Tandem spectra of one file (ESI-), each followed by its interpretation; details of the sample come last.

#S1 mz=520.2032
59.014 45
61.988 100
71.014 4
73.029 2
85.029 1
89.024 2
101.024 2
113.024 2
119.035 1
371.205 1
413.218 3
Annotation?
Formula only (level 4): ion C22H34NO13-; adduct uncertain. Energy setting: 27.5.
Assigned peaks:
- m/z 59.014 C2H3O2-

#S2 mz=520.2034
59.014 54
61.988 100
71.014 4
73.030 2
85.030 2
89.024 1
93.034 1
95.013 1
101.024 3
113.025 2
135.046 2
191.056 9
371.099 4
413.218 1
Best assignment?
Precursor ion composition C22H34NO13-; no structure assigned. Energy setting: 27.5.
Assigned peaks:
- m/z 371.099 C16H19O10-
- m/z 191.056 C7H11O6-
- m/z 71.014 C3H3O2-
- m/z 59.014 C2H3O2-

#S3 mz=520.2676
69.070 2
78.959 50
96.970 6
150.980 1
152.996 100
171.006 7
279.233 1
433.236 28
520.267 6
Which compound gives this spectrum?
Likely formula C24H44NO9P ([M-H]-, ion C24H43NO9P-). Energy setting: 27.5.
Assigned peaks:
- m/z 520.267 C24H43NO9P- (precursor)
- m/z 433.236 C21H38O7P-
- m/z 171.006 C3H8O6P-
- m/z 152.996 C3H6O5P-
- m/z 96.970 H2O4P-
- m/z 78.959 O3P-

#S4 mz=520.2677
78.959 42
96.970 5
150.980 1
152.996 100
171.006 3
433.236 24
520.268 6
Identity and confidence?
Likely formula C24H44NO9P ([M-H]-, ion C24H43NO9P-). Class: Glycerophospholipids. Energy setting: 27.5.
Assigned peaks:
- m/z 520.268 C24H43NO9P- (precursor)
- m/z 433.236 C21H38O7P-
- m/z 152.996 C3H6O5P-
- m/z 96.970 H2O4P-
- m/z 78.959 O3P-

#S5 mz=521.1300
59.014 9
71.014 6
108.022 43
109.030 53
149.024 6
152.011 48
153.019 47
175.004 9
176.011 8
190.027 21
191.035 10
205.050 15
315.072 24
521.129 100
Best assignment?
Composition C24H25O13-; not identified further. Energy setting: 27.5.
Assigned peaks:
- m/z 521.129 C24H25O13- (precursor)
- m/z 315.072 C13H15O9-
- m/z 205.050 C11H9O4-
- m/z 191.035 C10H7O4-
- m/z 190.027 C10H6O4-•
- m/z 153.019 C7H5O4-
- m/z 152.011 C7H4O4-•
- m/z 149.024 C8H5O3-
- m/z 109.030 C6H5O2-
- m/z 108.022 C6H4O2-•
- m/z 71.014 C3H3O2-
- m/z 59.014 C2H3O2-

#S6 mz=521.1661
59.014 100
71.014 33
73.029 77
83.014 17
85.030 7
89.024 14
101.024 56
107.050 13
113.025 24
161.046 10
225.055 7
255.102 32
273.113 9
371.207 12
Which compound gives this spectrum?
Likely formula C25H30O12 ([M-H]-, ion C25H29O12-). Energy setting: 27.5.
Structure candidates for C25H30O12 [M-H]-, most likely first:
- COc1ccc(C2=COC3CC(OC4OC(COC(=O)CC(=O)O)C(O)C(O)C4O)CCC3C2=O)cc1 (15%)
- none of these (85%)
Assigned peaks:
- m/z 273.113 C16H17O4-
- m/z 255.102 C16H15O3-
- m/z 225.055 C14H9O3-
- m/z 161.046 C6H9O5-
- m/z 113.025 C5H5O3-
- m/z 107.050 C7H7O-
- m/z 101.024 C4H5O3-
- m/z 89.024 C3H5O3-
- m/z 85.030 C4H5O2-
- m/z 83.014 C4H3O2-
- m/z 73.029 C3H5O2-
- m/z 71.014 C3H3O2-
- m/z 59.014 C2H3O2-

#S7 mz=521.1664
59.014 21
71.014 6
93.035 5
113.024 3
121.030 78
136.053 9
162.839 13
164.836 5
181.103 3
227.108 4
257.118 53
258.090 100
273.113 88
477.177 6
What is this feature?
Likely formula C25H30O12 ([M-H]-, ion C25H29O12-). Energy setting: 27.5.
Assigned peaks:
- m/z 477.177 C24H29O10-
- m/z 273.113 C16H17O4-
- m/z 258.090 C15H14O4-•
- m/z 257.118 C16H17O3-
- m/z 121.030 C7H5O2-
- m/z 93.035 C6H5O-
- m/z 71.014 C3H3O2-
- m/z 59.014 C2H3O2-

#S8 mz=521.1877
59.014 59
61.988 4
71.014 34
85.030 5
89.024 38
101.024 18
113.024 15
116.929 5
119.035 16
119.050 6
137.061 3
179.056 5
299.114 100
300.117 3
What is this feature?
Composition C22H33O14-; not identified further. Energy setting: 27.5.
Assigned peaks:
- m/z 299.114 C14H19O7-
- m/z 179.056 C6H11O6-
- m/z 119.050 C8H7O-
- m/z 119.035 C4H7O4-
- m/z 113.024 C5H5O3-
- m/z 101.024 C4H5O3-
- m/z 89.024 C3H5O3-
- m/z 85.030 C4H5O2-
- m/z 71.014 C3H3O2-
- m/z 59.014 C2H3O2-

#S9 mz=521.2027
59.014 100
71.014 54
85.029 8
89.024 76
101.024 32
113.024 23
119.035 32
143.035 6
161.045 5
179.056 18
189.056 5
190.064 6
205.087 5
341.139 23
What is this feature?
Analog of 2-(4-Methoxyphenyl)ethyl 6-O-alpha-L-arabinopyranosyl-beta-D-glucopyranoside (COc1ccc(CCOC2OC(COC3OCC(O)C(O)C3O)C(O)C(O)C2O)cc1); mass difference +76.0313, +C6H4. Formula C26H34O11, [M-H]-. Treat the relationship as a lead only. Energy setting: 27.5.
Assigned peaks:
- m/z 189.056 C11H9O3-
- m/z 143.035 C6H7O4-
- m/z 119.035 C4H7O4-
- m/z 113.024 C5H5O3-
- m/z 101.024 C4H5O3-
- m/z 89.024 C3H5O3-
- m/z 85.029 C4H5O2-
- m/z 71.014 C3H3O2-
- m/z 59.014 C2H3O2-

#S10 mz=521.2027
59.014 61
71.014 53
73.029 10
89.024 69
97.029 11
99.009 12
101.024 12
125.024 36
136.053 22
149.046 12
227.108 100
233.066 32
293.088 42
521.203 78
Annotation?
Composition C26H33O11-; not identified further. Energy setting: 27.5.
Assigned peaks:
- m/z 521.203 C26H33O11- (precursor)
- m/z 293.088 C11H17O9-
- m/z 233.066 C9H13O7-
- m/z 227.108 C15H15O2-
- m/z 149.046 C5H9O5-
- m/z 136.053 C8H8O2-•
- m/z 125.024 C6H5O3-
- m/z 101.024 C4H5O3-
- m/z 99.009 C4H3O3-
- m/z 97.029 C5H5O2-
- m/z 89.024 C3H5O3-
- m/z 73.029 C3H5O2-
- m/z 71.014 C3H3O2-
- m/z 59.014 C2H3O2-

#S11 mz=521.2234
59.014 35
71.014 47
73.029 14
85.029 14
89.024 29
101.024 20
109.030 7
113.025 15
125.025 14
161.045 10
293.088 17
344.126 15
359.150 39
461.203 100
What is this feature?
Composition C23H37O13-; not identified further. Energy setting: 27.5.
Assigned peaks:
- m/z 461.203 C21H33O11-
- m/z 359.150 C20H23O6-
- m/z 293.088 C11H17O9-
- m/z 161.045 C6H9O5-
- m/z 125.025 C6H5O3-
- m/z 113.025 C5H5O3-
- m/z 109.030 C6H5O2-
- m/z 101.024 C4H5O3-
- m/z 89.024 C3H5O3-
- m/z 85.029 C4H5O2-
- m/z 73.029 C3H5O2-
- m/z 71.014 C3H3O2-
- m/z 59.014 C2H3O2-

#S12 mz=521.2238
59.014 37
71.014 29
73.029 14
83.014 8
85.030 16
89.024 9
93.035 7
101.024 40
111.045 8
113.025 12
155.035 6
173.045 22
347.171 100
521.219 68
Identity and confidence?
Not annotated. Energy setting: 27.5.

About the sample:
Source given for the study: Stemona japonica
Instrument: Q Exactive
Project: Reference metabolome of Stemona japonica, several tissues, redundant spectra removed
